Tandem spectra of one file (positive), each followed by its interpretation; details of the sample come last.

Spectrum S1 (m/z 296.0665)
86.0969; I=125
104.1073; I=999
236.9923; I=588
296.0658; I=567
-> Best structure, with high confidence: Glycero-3-phosphocholine, C[N+](C)(C)CCOP(=O)([O-])OCC(O)CO (C8H20NO6P, [M+K]+). Class: Glycerophospholipids. (p = 0.95). Observed at 33 s.
Fragment ions: m/z 86.0969 C5H12N+ | m/z 104.1073 C5H14NO+ choline | m/z 236.9923 C5H11KO6P+ (C3H9N lost) | m/z 296.0658 C8H20KNO6P+ precursor
Possible structures for C8H20NO6P [M+K]+ (probability): Glycero-3-phosphocholine, C[N+](C)(C)CCOP(=O)([O-])OCC(O)CO: 95% | none of these: 5%

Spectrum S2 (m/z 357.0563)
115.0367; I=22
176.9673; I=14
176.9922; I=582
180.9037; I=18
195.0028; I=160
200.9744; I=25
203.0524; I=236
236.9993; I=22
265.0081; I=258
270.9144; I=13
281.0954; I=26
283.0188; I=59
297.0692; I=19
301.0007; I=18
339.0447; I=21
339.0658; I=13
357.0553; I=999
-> Likely formula C9H19O11P ([M+Na]+, ion C9H19NaO11P+). (p = 0.97). Observed at 34 s.
Fragment ions: m/z 176.9922 C3H7NaO5P+ | m/z 195.0028 C3H9NaO6P+ | m/z 203.0524 C6H12NaO6+ | m/z 265.0081 C6H11NaO8P+ (C3H8O3 lost) | m/z 283.0188 C6H13NaO9P+ (C3H6O2 lost) | m/z 357.0553 C9H19NaO11P+ precursor
Possible structures for C9H19O11P [M+Na]+ (probability): Glycerylphosphoinositol, O=P(O)(OCC(O)CO)OC1C(O)C(O)C(O)C(O)C1O: 40% | O=P(O)(OC(CO)CO)OC1C(O)C(O)C(O)C(O)C1O (in silico): 5% | O=P(O)(OCC(O)CO)OC1OC(CO)C(O)C(O)C1O: 4% | none of these: 51%

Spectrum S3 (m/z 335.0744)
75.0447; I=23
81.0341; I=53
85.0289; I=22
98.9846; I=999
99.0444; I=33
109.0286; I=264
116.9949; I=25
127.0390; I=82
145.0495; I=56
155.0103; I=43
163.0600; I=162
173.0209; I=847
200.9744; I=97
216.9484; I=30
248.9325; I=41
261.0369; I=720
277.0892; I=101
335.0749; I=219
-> Likely formula C9H19O11P ([M+H]+, ion C9H20O11P+). Class: Glycerophospholipids. (p = 0.98). Observed at 35 s.
Fragment ions: m/z 81.0341 C5H5O+ | m/z 98.9846 H4O4P+ | m/z 109.0286 C6H5O2+ | m/z 127.0390 C6H7O3+ | m/z 145.0495 C6H9O4+ | m/z 155.0103 C3H8O5P+ | m/z 163.0600 C6H11O5+ | m/z 173.0209 C3H10O6P+ | m/z 261.0369 C6H14O9P+ (C3H6O2 lost) | m/z 335.0749 C9H20O11P+ precursor
Possible structures for C9H19O11P [M+H]+ (probability): Glycerylphosphoinositol, O=P(O)(OCC(O)CO)OC1C(O)C(O)C(O)C(O)C1O: 39% | O=P(O)(OCC(O)CO)OC1OC(CO)C(O)C(O)C1O: 4% | O=P(O)(OC(CO)CO)OC1C(O)C(O)C(O)C(O)C1O (in silico): 3% | none of these: 54%

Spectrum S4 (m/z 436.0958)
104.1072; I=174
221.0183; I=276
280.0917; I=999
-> Not annotated. Observed at 36 s.

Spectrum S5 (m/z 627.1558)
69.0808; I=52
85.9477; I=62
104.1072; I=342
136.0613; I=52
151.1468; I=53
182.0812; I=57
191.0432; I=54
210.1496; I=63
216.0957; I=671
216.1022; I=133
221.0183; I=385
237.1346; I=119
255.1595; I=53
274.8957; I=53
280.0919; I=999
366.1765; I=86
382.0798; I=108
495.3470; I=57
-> Unassigned. Observed at 45 s.

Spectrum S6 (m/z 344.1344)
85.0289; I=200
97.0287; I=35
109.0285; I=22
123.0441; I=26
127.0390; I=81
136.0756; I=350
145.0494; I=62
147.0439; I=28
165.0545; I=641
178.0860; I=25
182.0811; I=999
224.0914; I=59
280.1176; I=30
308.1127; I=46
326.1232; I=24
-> Ion formula C15H22NO8+; adduct and structure open. Class: Carboxylic acids and derivatives. (p = 1.00). Observed at 47 s.
Fragment ions: m/z 85.0289 C4H5O2+ | m/z 127.0390 C6H7O3+ | m/z 136.0756 C8H10NO+ | m/z 145.0494 C6H9O4+ | m/z 165.0545 C9H9O3+ | m/z 182.0811 C9H12NO3+ | m/z 224.0914 C11H14NO4+ | m/z 308.1127 C15H18NO6+ (2 H2O lost)

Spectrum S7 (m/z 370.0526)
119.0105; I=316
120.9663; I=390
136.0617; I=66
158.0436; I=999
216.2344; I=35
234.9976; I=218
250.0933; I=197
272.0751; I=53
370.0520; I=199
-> Level 2: adenosine 5'-monophosphate | C10H14N5O7P | [M+Na]+ | Nc1ncnc2c1ncn2C1OC(COP(=O)(O)O)C(O)C1O. Belongs to Nucleosides, nucleotides, and analogues > Purine nucleotides. Observed at 47 s.
Fragment ions: m/z 119.0105 C5H4NaO2+ | m/z 136.0617 C5H6N5+ protonated adenine | m/z 158.0436 C5H5N5Na+ | m/z 370.0520 C10H14N5NaO7P+ precursor

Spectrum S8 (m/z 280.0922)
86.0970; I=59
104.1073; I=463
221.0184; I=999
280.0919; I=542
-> Best structure, with high confidence: Glycero-3-phosphocholine, C[N+](C)(C)CCOP(=O)([O-])OCC(O)CO (C8H20NO6P, [M+Na]+). Class: Glycerophospholipids. (p = 0.98). Observed at 50 s.
Fragment ions: m/z 86.0970 C5H12N+ | m/z 104.1073 C5H14NO+ choline | m/z 221.0184 C5H11NaO6P+ (C3H9N lost) | m/z 280.0919 C8H20NNaO6P+ precursor
Possible structures for C8H20NO6P [M+Na]+ (probability): Glycero-3-phosphocholine, C[N+](C)(C)CCOP(=O)([O-])OCC(O)CO: 98% | none of these: 2%

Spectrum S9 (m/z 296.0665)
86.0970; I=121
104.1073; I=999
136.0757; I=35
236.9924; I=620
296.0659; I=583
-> Best structure, with high confidence: Glycero-3-phosphocholine, C[N+](C)(C)CCOP(=O)([O-])OCC(O)CO (C8H20NO6P, [M+K]+). Class: Glycerophospholipids. (p = 0.95). Observed at 50 s.
Fragment ions: m/z 86.0970 C5H12N+ | m/z 104.1073 C5H14NO+ choline | m/z 236.9924 C5H11KO6P+ (C3H9N lost) | m/z 296.0659 C8H20KNO6P+ precursor
Possible structures for C8H20NO6P [M+K]+ (probability): Glycero-3-phosphocholine, C[N+](C)(C)CCOP(=O)([O-])OCC(O)CO: 95% | none of these: 5%

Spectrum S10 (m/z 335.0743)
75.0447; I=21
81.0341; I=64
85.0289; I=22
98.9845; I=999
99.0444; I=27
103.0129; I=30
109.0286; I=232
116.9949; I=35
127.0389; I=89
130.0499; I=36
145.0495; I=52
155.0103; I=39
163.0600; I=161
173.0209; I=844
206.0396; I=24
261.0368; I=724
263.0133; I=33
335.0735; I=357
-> Likely formula C9H19O11P ([M+H]+, ion C9H20O11P+). Class: Glycerophospholipids. (p = 0.99). Observed at 53 s.
Fragment ions: m/z 81.0341 C5H5O+ | m/z 98.9845 H4O4P+ | m/z 109.0286 C6H5O2+ | m/z 127.0389 C6H7O3+ | m/z 145.0495 C6H9O4+ | m/z 163.0600 C6H11O5+ | m/z 173.0209 C3H10O6P+ | m/z 261.0368 C6H14O9P+ (C3H6O2 lost) | m/z 335.0735 C9H20O11P+ precursor
Possible structures for C9H19O11P [M+H]+ (probability): Glycerylphosphoinositol, O=P(O)(OCC(O)CO)OC1C(O)C(O)C(O)C(O)C1O: 39% | O=P(O)(OCC(O)CO)OC1OC(CO)C(O)C(O)C1O: 4% | O=P(O)(OC(CO)CO)OC1C(O)C(O)C(O)C(O)C1O (in silico): 3% | none of these: 54%

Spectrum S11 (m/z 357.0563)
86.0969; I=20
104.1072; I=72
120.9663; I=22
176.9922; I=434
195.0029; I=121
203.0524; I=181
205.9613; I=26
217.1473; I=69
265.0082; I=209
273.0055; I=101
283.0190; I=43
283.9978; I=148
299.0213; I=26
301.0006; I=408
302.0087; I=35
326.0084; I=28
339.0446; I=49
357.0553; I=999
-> Likely formula C9H19O11P ([M+Na]+, ion C9H19NaO11P+). (p = 0.99). Observed at 53 s.
Fragment ions: m/z 176.9922 C3H7NaO5P+ | m/z 195.0029 C3H9NaO6P+ | m/z 203.0524 C6H12NaO6+ | m/z 265.0082 C6H11NaO8P+ (C3H8O3 lost) | m/z 283.0190 C6H13NaO9P+ (C3H6O2 lost) | m/z 339.0446 C9H17NaO10P+ (H2O lost) | m/z 357.0553 C9H19NaO11P+ precursor
Possible structures for C9H19O11P [M+Na]+ (probability): Glycerylphosphoinositol, O=P(O)(OCC(O)CO)OC1C(O)C(O)C(O)C(O)C1O: 21% | none of these: 79%

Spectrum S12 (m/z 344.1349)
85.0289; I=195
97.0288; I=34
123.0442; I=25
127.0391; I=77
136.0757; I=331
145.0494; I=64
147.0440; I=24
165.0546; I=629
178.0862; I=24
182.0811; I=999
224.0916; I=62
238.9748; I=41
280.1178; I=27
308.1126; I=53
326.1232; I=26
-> Ion formula C15H22NO8+; adduct and structure open. Class: Carboxylic acids and derivatives. (p = 1.00). Observed at 56 s.
Fragment ions: m/z 85.0289 C4H5O2+ | m/z 127.0391 C6H7O3+ | m/z 136.0757 C8H10NO+ | m/z 145.0494 C6H9O4+ | m/z 165.0546 C9H9O3+ | m/z 182.0811 C9H12NO3+ | m/z 224.0916 C11H14NO4+ | m/z 308.1126 C15H18NO6+ (2 H2O lost)

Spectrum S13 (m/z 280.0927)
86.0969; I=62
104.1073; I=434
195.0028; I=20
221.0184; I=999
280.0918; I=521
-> Best structure, with high confidence: Glycero-3-phosphocholine, C[N+](C)(C)CCOP(=O)([O-])OCC(O)CO (C8H20NO6P, [M+Na]+). Class: Glycerophospholipids. (p = 0.98). Observed at 59 s.
Fragment ions: m/z 86.0969 C5H12N+ | m/z 104.1073 C5H14NO+ choline | m/z 221.0184 C5H11NaO6P+ (C3H9N lost) | m/z 280.0918 C8H20NNaO6P+ precursor
Possible structures for C8H20NO6P [M+Na]+ (probability): Glycero-3-phosphocholine, C[N+](C)(C)CCOP(=O)([O-])OCC(O)CO: 98% | none of these: 2%

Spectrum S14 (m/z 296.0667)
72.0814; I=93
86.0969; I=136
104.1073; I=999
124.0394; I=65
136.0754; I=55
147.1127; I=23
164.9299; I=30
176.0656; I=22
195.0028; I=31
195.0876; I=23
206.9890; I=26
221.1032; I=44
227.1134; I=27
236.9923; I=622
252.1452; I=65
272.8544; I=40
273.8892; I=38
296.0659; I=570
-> Best structure, with high confidence: Glycero-3-phosphocholine, C[N+](C)(C)CCOP(=O)([O-])OCC(O)CO (C8H20NO6P, [M+K]+). Class: Glycerophospholipids. (p = 0.91). Observed at 60 s.
Fragment ions: m/z 72.0814 C4H10N+ | m/z 86.0969 C5H12N+ | m/z 104.1073 C5H14NO+ choline | m/z 124.0394 C6H6NO2+ | m/z 136.0754 C8H10NO+ | m/z 236.9923 C5H11KO6P+ (C3H9N lost) | m/z 296.0659 C8H20KNO6P+ precursor
Possible structures for C8H20NO6P [M+K]+ (probability): Glycero-3-phosphocholine, C[N+](C)(C)CCOP(=O)([O-])OCC(O)CO: 91% | none of these: 9%

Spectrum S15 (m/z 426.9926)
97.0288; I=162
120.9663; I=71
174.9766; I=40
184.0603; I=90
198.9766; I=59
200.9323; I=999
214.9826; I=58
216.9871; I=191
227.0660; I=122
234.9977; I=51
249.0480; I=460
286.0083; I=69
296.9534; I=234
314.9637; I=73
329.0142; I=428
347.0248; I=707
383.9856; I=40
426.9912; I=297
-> Uridine 5'-diphosphate, C9H14N2O12P2, [M+Na]+, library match (level 2). SMILES O=c1nc(O)ccn1C1OC(COP(=O)(O)OP(=O)(O)O)C(O)C1O. Class: Pyrimidine nucleotides. Observed at 62 s.
Fragment ions: m/z 97.0288 C5H5O2+ | m/z 174.9766 C3H5NaO5P+ | m/z 184.0603 C8H10NO4+ | m/z 198.9766 C5H5NaO5P+ | m/z 216.9871 C5H7NaO6P+ | m/z 227.0660 C9H11N2O5+ | m/z 329.0142 C9H11N2NaO8P+ (H3PO4 lost) | m/z 347.0248 C9H13N2NaO9P+ (HPO3 lost) | m/z 383.9856 C8H13NNaO11P2+ (HNCO lost) | m/z 426.9912 C9H14N2NaO12P2+ precursor

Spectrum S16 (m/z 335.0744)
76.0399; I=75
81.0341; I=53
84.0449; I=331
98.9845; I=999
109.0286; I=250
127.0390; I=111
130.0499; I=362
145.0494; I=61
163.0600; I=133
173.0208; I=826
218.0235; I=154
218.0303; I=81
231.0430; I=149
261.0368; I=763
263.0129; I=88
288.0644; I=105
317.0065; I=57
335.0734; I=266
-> Likely formula C9H19O11P ([M+H]+, ion C9H20O11P+). Class: Glycerophospholipids. (p = 0.93). Observed at 63 s.
Fragment ions: m/z 81.0341 C5H5O+ | m/z 98.9845 H4O4P+ | m/z 109.0286 C6H5O2+ | m/z 127.0390 C6H7O3+ | m/z 145.0494 C6H9O4+ | m/z 163.0600 C6H11O5+ | m/z 173.0208 C3H10O6P+ | m/z 261.0368 C6H14O9P+ (C3H6O2 lost) | m/z 335.0734 C9H20O11P+ precursor
Possible structures for C9H19O11P [M+H]+ (probability): Glycerylphosphoinositol, O=P(O)(OCC(O)CO)OC1C(O)C(O)C(O)C(O)C1O: 39% | O=P(O)(OCC(O)CO)OC1OC(CO)C(O)C(O)C1O: 4% | O=P(O)(OC(CO)CO)OC1C(O)C(O)C(O)C(O)C1O (in silico): 3% | none of these: 54%

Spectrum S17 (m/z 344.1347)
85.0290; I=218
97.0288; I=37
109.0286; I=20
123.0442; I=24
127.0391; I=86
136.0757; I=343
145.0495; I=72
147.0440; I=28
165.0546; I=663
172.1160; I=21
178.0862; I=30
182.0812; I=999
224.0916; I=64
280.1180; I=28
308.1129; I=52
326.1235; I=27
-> Likely formula C15H21NO8 ([M+H]+, ion C15H22NO8+). Class: Carboxylic acids and derivatives. (p = 0.97). Observed at 65 s.
Fragment ions: m/z 85.0290 C4H5O2+ | m/z 127.0391 C6H7O3+ | m/z 136.0757 C8H10NO+ | m/z 145.0495 C6H9O4+ | m/z 165.0546 C9H9O3+ | m/z 182.0812 C9H12NO3+ | m/z 224.0916 C11H14NO4+ | m/z 308.1129 C15H18NO6+ (2 H2O lost)
Possible structures for C15H21NO8 [M+H]+ (probability): beta-Glucopyranosyl-O-tyrosine, NC(Cc1ccc(OC2OC(CO)C(O)C(O)C2O)cc1)C(=O)O: 27% | O=C(O)C(Cc1ccc(O)cc1)NC1OC(CO)C(O)C(O)C1O: 24% | none of these: 49%

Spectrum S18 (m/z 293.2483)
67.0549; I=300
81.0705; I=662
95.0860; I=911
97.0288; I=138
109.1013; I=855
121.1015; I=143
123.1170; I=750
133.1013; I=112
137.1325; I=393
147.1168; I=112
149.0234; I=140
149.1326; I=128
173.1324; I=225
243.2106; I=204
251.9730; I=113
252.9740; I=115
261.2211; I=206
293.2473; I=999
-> Likely formula C19H32O2 ([M+H]+, ion C19H33O2+). Class: Fatty Acyls. (p = 0.89). Observed at 67 s.
Fragment ions: m/z 67.0549 C5H7+ | m/z 81.0705 C6H9+ | m/z 95.0860 C7H11+ | m/z 97.0288 C5H5O2+ | m/z 109.1013 C8H13+ | m/z 121.1015 C9H13+ | m/z 123.1170 C9H15+ | m/z 133.1013 C10H13+ | m/z 137.1325 C10H17+ | m/z 147.1168 C11H15+ | m/z 149.1326 C11H17+ | m/z 243.2106 C18H27+ (CH6O2 lost) | m/z 261.2211 C18H29O+ (CH4O lost) | m/z 293.2473 C19H33O2+ precursor

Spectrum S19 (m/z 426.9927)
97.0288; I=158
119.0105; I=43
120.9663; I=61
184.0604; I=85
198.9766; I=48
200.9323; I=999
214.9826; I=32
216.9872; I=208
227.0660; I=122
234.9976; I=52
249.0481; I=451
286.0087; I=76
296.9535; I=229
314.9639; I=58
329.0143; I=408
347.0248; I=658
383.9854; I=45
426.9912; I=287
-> [M+Na]+, C9H14N2O12P2, O=c1nc(O)ccn1C1OC(COP(=O)(O)OP(=O)(O)O)C(O)C1O, Uridine 5'-diphosphate [level 2]. (Nucleosides, nucleotides, and analogues / Pyrimidine nucleotides). Observed at 70 s.
Fragment ions: m/z 97.0288 C5H5O2+ | m/z 119.0105 C5H4NaO2+ | m/z 184.0604 C8H10NO4+ | m/z 198.9766 C5H5NaO5P+ | m/z 216.9872 C5H7NaO6P+ | m/z 227.0660 C9H11N2O5+ | m/z 329.0143 C9H11N2NaO8P+ (H3PO4 lost) | m/z 347.0248 C9H13N2NaO9P+ (HPO3 lost) | m/z 383.9854 C8H13NNaO11P2+ (HNCO lost) | m/z 426.9912 C9H14N2NaO12P2+ precursor

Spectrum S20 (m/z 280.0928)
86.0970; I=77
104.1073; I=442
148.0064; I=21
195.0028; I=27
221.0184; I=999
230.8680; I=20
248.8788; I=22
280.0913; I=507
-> Best structure, with high confidence: Glycero-3-phosphocholine, C[N+](C)(C)CCOP(=O)([O-])OCC(O)CO (C8H20NO6P, [M+Na]+). Class: Glycerophospholipids. (p = 0.96). Observed at 71 s.
Fragment ions: m/z 86.0970 C5H12N+ | m/z 104.1073 C5H14NO+ choline | m/z 221.0184 C5H11NaO6P+ (C3H9N lost) | m/z 280.0913 C8H20NNaO6P+ precursor
Possible structures for C8H20NO6P [M+Na]+ (probability): Glycero-3-phosphocholine, C[N+](C)(C)CCOP(=O)([O-])OCC(O)CO: 96% | none of these: 4%

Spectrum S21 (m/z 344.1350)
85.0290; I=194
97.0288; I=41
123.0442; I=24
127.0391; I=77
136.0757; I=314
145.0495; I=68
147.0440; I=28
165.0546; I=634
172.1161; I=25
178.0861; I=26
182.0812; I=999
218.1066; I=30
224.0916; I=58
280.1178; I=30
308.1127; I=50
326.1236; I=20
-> Ion formula C15H22NO8+; adduct and structure open. Class: Carboxylic acids and derivatives. (p = 1.00). Observed at 73 s.
Fragment ions: m/z 85.0290 C4H5O2+ | m/z 97.0288 C5H5O2+ | m/z 127.0391 C6H7O3+ | m/z 136.0757 C8H10NO+ | m/z 145.0495 C6H9O4+ | m/z 165.0546 C9H9O3+ | m/z 182.0812 C9H12NO3+ | m/z 224.0916 C11H14NO4+ | m/z 308.1127 C15H18NO6+ (2 H2O lost)

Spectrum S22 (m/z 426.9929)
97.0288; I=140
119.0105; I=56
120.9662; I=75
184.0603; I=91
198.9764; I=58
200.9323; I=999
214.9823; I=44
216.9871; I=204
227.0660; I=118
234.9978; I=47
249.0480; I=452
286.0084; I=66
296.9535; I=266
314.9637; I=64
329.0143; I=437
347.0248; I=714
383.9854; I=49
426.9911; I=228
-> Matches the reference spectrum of Uridine 5'-diphosphate. Formula C9H14N2O12P2, ion [M+Na]+, structure O=c1nc(O)ccn1C1OC(COP(=O)(O)OP(=O)(O)O)C(O)C1O. Compound class: Nucleosides, nucleotides, and analogues / Pyrimidine nucleotides. Observed at 78 s.
Fragment ions: m/z 97.0288 C5H5O2+ | m/z 119.0105 C5H4NaO2+ | m/z 184.0603 C8H10NO4+ | m/z 198.9764 C5H5NaO5P+ | m/z 216.9871 C5H7NaO6P+ | m/z 227.0660 C9H11N2O5+ | m/z 234.9978 C5H9NaO7P+ | m/z 329.0143 C9H11N2NaO8P+ (H3PO4 lost) | m/z 347.0248 C9H13N2NaO9P+ (HPO3 lost) | m/z 383.9854 C8H13NNaO11P2+ (HNCO lost) | m/z 426.9911 C9H14N2NaO12P2+ precursor

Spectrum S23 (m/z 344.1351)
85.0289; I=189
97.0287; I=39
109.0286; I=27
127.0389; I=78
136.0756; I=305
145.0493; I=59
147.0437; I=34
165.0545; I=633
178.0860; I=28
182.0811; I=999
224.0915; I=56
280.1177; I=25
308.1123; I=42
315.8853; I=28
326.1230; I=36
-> Likely formula C15H21NO8 ([M+H]+, ion C15H22NO8+). Class: Carboxylic acids and derivatives. (p = 0.95). Observed at 81 s.
Fragment ions: m/z 85.0289 C4H5O2+ | m/z 127.0389 C6H7O3+ | m/z 136.0756 C8H10NO+ | m/z 145.0493 C6H9O4+ | m/z 165.0545 C9H9O3+ | m/z 182.0811 C9H12NO3+ | m/z 224.0915 C11H14NO4+ | m/z 308.1123 C15H18NO6+ (2 H2O lost)
Possible structures for C15H21NO8 [M+H]+ (probability): O=C(O)C(Cc1ccc(O)cc1)NC1OC(CO)C(O)C(O)C1O: 10% | N-Fructosyl tyrosine, O=C(O)C(Cc1ccc(O)cc1)NCC1(O)OC(CO)C(O)C1O: 8% | N-(1-deoxy-fructopyranos-1-yl)-tyrosine betaine, O=C(O)C(Cc1ccc(O)cc1)NCC1(O)OCC(O)C(O)C1O: 8% | O=C(O)C(Cc1ccc(O)cc1)NC1(CO)OC(CO)C(O)C1O: 5% | O=CC(NC(Cc1ccc(O)cc1)C(=O)O)C(O)C(O)C(O)CO (in silico): 3% | none of these: 66%

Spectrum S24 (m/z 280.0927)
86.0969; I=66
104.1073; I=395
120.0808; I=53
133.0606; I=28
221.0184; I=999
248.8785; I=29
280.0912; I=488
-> Best structure, with high confidence: Glycero-3-phosphocholine, C[N+](C)(C)CCOP(=O)([O-])OCC(O)CO (C8H20NO6P, [M+Na]+). Class: Glycerophospholipids. (p = 0.96). Observed at 83 s.
Fragment ions: m/z 86.0969 C5H12N+ | m/z 104.1073 C5H14NO+ choline | m/z 120.0808 C8H10N+ | m/z 221.0184 C5H11NaO6P+ (C3H9N lost) | m/z 280.0912 C8H20NNaO6P+ precursor
Possible structures for C8H20NO6P [M+Na]+ (probability): Glycero-3-phosphocholine, C[N+](C)(C)CCOP(=O)([O-])OCC(O)CO: 96% | none of these: 4%

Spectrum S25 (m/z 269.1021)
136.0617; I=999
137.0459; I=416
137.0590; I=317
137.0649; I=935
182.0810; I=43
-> Unknown. Observed at 83 s.

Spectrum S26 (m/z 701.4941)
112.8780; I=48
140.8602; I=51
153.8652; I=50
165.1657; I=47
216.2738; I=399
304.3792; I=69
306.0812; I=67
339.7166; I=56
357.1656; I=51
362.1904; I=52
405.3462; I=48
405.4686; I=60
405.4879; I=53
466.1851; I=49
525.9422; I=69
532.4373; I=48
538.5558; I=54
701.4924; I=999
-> No confident match or formula. Observed at 89 s.

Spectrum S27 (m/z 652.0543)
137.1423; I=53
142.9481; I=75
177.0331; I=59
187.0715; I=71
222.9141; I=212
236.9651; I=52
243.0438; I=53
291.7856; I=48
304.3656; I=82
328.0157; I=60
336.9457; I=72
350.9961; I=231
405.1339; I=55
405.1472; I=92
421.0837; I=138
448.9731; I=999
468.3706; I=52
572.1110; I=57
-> Unknown. Observed at 94 s.

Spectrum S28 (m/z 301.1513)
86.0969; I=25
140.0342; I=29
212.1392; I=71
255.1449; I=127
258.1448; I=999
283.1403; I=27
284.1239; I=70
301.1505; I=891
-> Likely formula C12H20N4O5 ([M+H]+, ion C12H21N4O5+). (p = 0.74). Observed at 95 s.
Fragment ions: m/z 212.1392 C10H18N3O2+ (C2H3NO3 lost) | m/z 255.1449 C11H19N4O3+ (CH2O2 lost) | m/z 258.1448 C11H20N3O4+ (HNCO lost) | m/z 284.1239 C12H18N3O5+ (NH3 lost) | m/z 301.1505 C12H21N4O5+ precursor

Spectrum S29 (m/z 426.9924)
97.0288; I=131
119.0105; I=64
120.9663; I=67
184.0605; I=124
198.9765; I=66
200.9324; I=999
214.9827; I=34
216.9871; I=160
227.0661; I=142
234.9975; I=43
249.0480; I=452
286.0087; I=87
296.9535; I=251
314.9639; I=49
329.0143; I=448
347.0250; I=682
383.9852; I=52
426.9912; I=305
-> Uridine 5'-diphosphate, C9H14N2O12P2, [M+Na]+, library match (level 2). SMILES O=c1nc(O)ccn1C1OC(COP(=O)(O)OP(=O)(O)O)C(O)C1O. (Nucleosides, nucleotides, and analogues > Pyrimidine nucleotides). Observed at 96 s.
Fragment ions: m/z 97.0288 C5H5O2+ | m/z 119.0105 C5H4NaO2+ | m/z 184.0605 C8H10NO4+ | m/z 198.9765 C5H5NaO5P+ | m/z 216.9871 C5H7NaO6P+ | m/z 227.0661 C9H11N2O5+ | m/z 329.0143 C9H11N2NaO8P+ (H3PO4 lost) | m/z 347.0250 C9H13N2NaO9P+ (HPO3 lost) | m/z 383.9852 C8H13NNaO11P2+ (HNCO lost) | m/z 426.9912 C9H14N2NaO12P2+ precursor

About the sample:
Organism: Euploea core
Acquired on: Q Exactive
Study design: Untargeted metabolomics of a gut segment (midgut, MG1) from the butterfly Euploea core.
Data set: Euploeacore ECMG1gutsegment untargeted mzxml
